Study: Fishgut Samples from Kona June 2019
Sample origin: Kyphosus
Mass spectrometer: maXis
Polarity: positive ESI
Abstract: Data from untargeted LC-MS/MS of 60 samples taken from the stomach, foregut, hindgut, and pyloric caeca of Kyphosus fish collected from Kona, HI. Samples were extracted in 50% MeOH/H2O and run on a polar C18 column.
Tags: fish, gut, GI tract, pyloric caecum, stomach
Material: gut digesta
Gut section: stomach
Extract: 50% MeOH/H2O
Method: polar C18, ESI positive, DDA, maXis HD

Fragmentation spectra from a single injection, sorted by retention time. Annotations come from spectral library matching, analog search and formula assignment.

{"id": "F1", "charge": "1+", "parent_mz": 285.1449, "rt_seconds": 76, "mz_values": [285.1454, 270.1222, 241.0834, 239.1052, 226.1328, 198.0949, 197.0924, 195.1141, 179.0814, 138.0548], "intensity_values": [393, 171, 573, 103, 214, 88, 1000, 75, 95, 98], "ann": ["C13H21N2O5+ precursor", "C12H18N2O5+•", "C10H13N2O5+", "", "", "", "C9H13N2O3+", "C10H15N2O2+", "C9H11N2O2+", "C7H8NO2+"]}
Assignment: Level 3: C13H20N2O5 | [M+H]+ | Palythene or isomer | CC=CNC1=C(OC)C(=NCC(=O)O)CC(O)(CO)C1 Alternative with the same formula: CCC=NC1=C(OC)C(=NCC(=O)O)CC(O)(CO)C1. Compound class: Carboxylic acids and derivatives.

{"id": "F2", "charge": "1+", "parent_mz": 144.0810, "rt_seconds": 182, "mz_values": [144.0806, 142.0661, 128.0511, 127.0543, 118.0678, 117.0577, 116.0604, 115.0545, 103.0538, 91.0549], "intensity_values": [889, 260, 67, 152, 101, 515, 157, 1000, 80, 226], "ann": ["C10H10N+ precursor", "", "", "C10H7+", "", "C8H7N+•", "", "C9H7+", "C8H7+", "C7H7+"]}
Assignment: Ion formula C10H10N+; adduct and structure open. Class: Indoles and derivatives.

{"id": "F3", "charge": "1+", "parent_mz": 249.1716, "rt_seconds": 208, "mz_values": [249.1695, 232.1456, 191.1275, 190.1232, 189.1387, 148.0763, 136.0751, 120.0824, 114.1025, 91.0546], "intensity_values": [124, 64, 111, 1000, 280, 50, 72, 162, 135, 310], "ann": ["C13H21N4O+ precursor", "C13H18N3O+", "", "C12H16NO+", "C12H17N2+", "C9H10NO+", "C8H10NO+", "", "C5H12N3+", "C7H7+"]}
Assignment: Ion C13H21N4O+, likely [M+H]+ of C13H20N4O; structure open. Class: Benzene and substituted derivatives.
Structure candidates for C13H20N4O [M+H]+, most likely first: N-[4-(diaminomethylideneamino)butyl]-2-phenylacetamide, NC(N)=NCCCCNC(=O)Cc1ccccc1 0.41 | Cc1ccc(C(=O)NCCCCNC(=N)N)cc1 0.04 | other 0.55

{"id": "F4", "charge": "1+", "parent_mz": 198.1277, "rt_seconds": 238, "mz_values": [183.0893, 182.0853, 92.0582, 91.0545], "intensity_values": [43, 198, 123, 1000], "ann": ["", "", "", "C7H7+"]}
Assignment: Ion formula C14H16N+; adduct and structure open.

{"id": "F5", "charge": "1+", "parent_mz": 388.2849, "rt_seconds": 255, "mz_values": [388.2851, 370.2752, 326.2844, 192.1743, 164.1441, 150.1275, 138.1287, 125.1206, 112.1124, 105.0707], "intensity_values": [1000, 74, 71, 23, 29, 37, 62, 21, 103, 23], "ann": ["C24H38NO3+ precursor", "C24H36NO2+", "C23H36N+", "C13H22N+", "C11H18N+", "C10H16N+", "C9H16N+", "", "C7H14N+", "C8H9+"]}
Assignment: Ion formula C24H38NO3+; adduct and structure open.

{"id": "F6", "charge": "1+", "parent_mz": 351.2536, "rt_seconds": 362, "mz_values": [259.2054, 241.1938, 175.1492, 161.1331, 147.1176, 135.1164, 133.1011, 121.1017, 119.0854, 105.0698], "intensity_values": [620, 623, 734, 1000, 663, 576, 705, 561, 822, 629], "ann": ["C18H27O+", "", "C13H19+", "C12H17+", "C11H15+", "C10H15+", "C10H13+", "C9H13+", "C9H11+", "C8H9+"]}
Assignment: Ion formula C21H35O4+; adduct and structure open.

{"id": "F7", "charge": "1+", "parent_mz": 505.2542, "rt_seconds": 420, "mz_values": [505.2539, 448.2248, 337.2720, 312.2579, 311.2580, 196.0076, 195.0033, 97.1031, 81.0701], "intensity_values": [72, 93, 102, 49, 358, 45, 1000, 68, 43], "ann": ["C22H43NaO9P+ precursor", "", "C19H38NaO3+", "", "C19H35O3+", "", "C3H9NaO6P+", "", "C6H9+"]}
Assignment: Ion C22H43NaO9P+, likely [M+Na]+ of C22H43O9P; structure open. Class: Glycerophospholipids.

{"id": "F8", "charge": "1+", "parent_mz": 515.3458, "rt_seconds": 444, "mz_values": [515.3457, 454.2984, 404.2692, 403.2657, 402.2615, 276.1890], "intensity_values": [415, 25, 62, 227, 1000, 32], "ann": ["C28H48N2NaO5+ precursor", "", "", "", "C22H37NNaO4+", ""]}
Assignment: Ion formula C28H48N2NaO5+; adduct and structure open. Class: Carboxylic acids and derivatives. This ion alone may not settle the call.

{"id": "F9", "charge": "1+", "parent_mz": 528.3289, "rt_seconds": 459, "mz_values": [528.3292, 470.3255, 469.3122, 468.3078, 409.2950, 408.2880, 342.3147, 341.3061, 293.2053, 173.0209], "intensity_values": [657, 32, 292, 1000, 102, 668, 35, 141, 33, 39], "ann": ["C29H47NNaO6+ precursor", "", "", "C27H43NNaO4+", "", "C25H39NNaO2+", "", "C21H41O3+", "", ""]}
Assignment: Ion C29H47NNaO6+, likely [M+Na]+ of C29H47NO6; structure open. Class: Steroids and steroid derivatives.
Structure candidates for C29H47NO6 [M+Na]+, most likely first: COC(=O)CCC(C)C1CCC2C3C(OC(C)=O)CC4CC(N)CCC4(C)C3CC(OC(C)=O)C12C 0.46 | CC(=O)OC1CC2CCC3C4CCC(C(=O)O)C4(C)CC(NCCC(C)C)C3C2(C)CC1OC(C)=O 0.05 | other 0.49

{"id": "F10", "charge": "1+", "parent_mz": 520.3635, "rt_seconds": 468, "mz_values": [400.3202, 245.1904, 244.2075, 224.2014, 212.1645, 156.1388, 149.1327, 139.1118, 135.1167, 112.0756], "intensity_values": [344, 523, 214, 1000, 152, 205, 242, 148, 349, 395], "ann": ["C26H42NO2+", "C17H25O+", "C17H26N+", "C14H26NO+", "C12H22NO2+", "C9H18NO+", "C11H17+", "C9H15O+", "C10H15+", "C6H10NO+"]}
Assignment: Ion formula C30H50NO6+; adduct and structure open.

{"id": "F11", "charge": "1+", "parent_mz": 762.6020, "rt_seconds": 563, "mz_values": [762.6030, 760.6105, 185.0784, 184.0739], "intensity_values": [111, 292, 70, 1000], "ann": ["C42H85NO8P+ precursor", "", "", "C5H15NO4P+"]}
Assignment: PC 34:0, C42H84NO8P, [M+H]+; phosphatidylcholine by its class-specific fragments.
